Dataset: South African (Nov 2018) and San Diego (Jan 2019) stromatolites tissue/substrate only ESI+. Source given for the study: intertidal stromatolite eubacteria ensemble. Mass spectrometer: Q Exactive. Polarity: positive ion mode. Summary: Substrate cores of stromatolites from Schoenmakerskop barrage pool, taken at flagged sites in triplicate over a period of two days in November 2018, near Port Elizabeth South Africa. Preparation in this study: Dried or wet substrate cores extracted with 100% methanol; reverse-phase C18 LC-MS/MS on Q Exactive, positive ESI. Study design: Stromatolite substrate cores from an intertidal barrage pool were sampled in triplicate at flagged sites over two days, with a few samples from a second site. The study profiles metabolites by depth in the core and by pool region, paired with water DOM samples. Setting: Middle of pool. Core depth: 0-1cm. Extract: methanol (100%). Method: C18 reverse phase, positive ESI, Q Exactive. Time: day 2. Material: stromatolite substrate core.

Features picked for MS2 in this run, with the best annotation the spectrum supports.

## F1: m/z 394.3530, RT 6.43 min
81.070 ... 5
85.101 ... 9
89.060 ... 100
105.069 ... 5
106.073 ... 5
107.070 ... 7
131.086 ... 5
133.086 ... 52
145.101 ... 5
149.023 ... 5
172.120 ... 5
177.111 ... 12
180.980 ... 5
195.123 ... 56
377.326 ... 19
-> C21H48NO5+; most likely C21H44O5 as [M+NH4]+. No structure assigned. Estimated probability 0.95.
Structure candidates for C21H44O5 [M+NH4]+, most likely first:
  2-[2-[2-(2-tridecoxyethoxy)ethoxy]ethoxy]ethanol, CCCCCCCCCCCCCOCCOCCOCCOCCO (13%)
  2-[2-[2-(2-tridecan-7-yloxyethoxy)ethoxy]ethoxy]ethanol, CCCCCCC(CCCCCC)OCCOCCOCCOCCO (6%)
  CCCCCCCCCCCC(C)OCCOCCOCCOCCO (in silico) (4%)
  not listed (77%)

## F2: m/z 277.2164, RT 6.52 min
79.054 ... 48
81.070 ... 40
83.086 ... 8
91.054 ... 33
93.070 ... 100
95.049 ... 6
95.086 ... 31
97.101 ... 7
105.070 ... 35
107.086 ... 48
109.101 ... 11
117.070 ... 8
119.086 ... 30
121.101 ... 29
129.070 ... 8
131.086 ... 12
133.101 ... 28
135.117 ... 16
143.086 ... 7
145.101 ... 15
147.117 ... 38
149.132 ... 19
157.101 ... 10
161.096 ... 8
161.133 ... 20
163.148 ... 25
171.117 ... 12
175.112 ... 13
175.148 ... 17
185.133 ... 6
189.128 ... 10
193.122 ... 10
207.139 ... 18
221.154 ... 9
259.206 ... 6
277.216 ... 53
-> Ion formula C18H29O2+; adduct and structure open. Estimated probability 1.00.

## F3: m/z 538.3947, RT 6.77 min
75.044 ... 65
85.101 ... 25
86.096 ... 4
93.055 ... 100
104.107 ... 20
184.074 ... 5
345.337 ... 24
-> Ion formula C27H56NO9+; adduct and structure open. Estimated probability 0.99.

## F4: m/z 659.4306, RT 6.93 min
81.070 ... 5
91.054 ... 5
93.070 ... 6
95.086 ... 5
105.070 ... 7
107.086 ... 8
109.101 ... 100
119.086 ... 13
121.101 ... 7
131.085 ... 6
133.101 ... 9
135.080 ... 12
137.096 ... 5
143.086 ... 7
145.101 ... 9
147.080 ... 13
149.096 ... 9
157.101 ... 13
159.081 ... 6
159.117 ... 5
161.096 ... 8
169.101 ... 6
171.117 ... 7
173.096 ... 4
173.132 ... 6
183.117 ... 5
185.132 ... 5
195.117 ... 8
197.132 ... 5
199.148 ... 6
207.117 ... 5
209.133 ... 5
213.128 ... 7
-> Fucoxanthin, C42H58O6, [M+H]+, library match (level 2). SMILES CC(=O)OC1CC(C)(C)C(=C=CC(C)=CC=CC(C)=CC=CC=C(C)C=CC=C(C)C(=O)CC23OC2(C)CC(O)CC3(C)C)C(C)(O)C1

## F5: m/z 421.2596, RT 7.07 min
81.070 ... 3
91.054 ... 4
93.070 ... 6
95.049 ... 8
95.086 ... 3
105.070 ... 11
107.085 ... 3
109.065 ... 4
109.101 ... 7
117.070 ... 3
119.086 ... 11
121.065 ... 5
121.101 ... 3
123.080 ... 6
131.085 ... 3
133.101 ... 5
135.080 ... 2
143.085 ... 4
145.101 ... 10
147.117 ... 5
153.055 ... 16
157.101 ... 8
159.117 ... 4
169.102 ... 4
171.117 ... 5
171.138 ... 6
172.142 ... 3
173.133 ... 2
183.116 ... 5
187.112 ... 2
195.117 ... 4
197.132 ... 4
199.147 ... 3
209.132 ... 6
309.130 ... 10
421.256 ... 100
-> Ion formula probably C24H37O6+. Estimated probability 0.82.
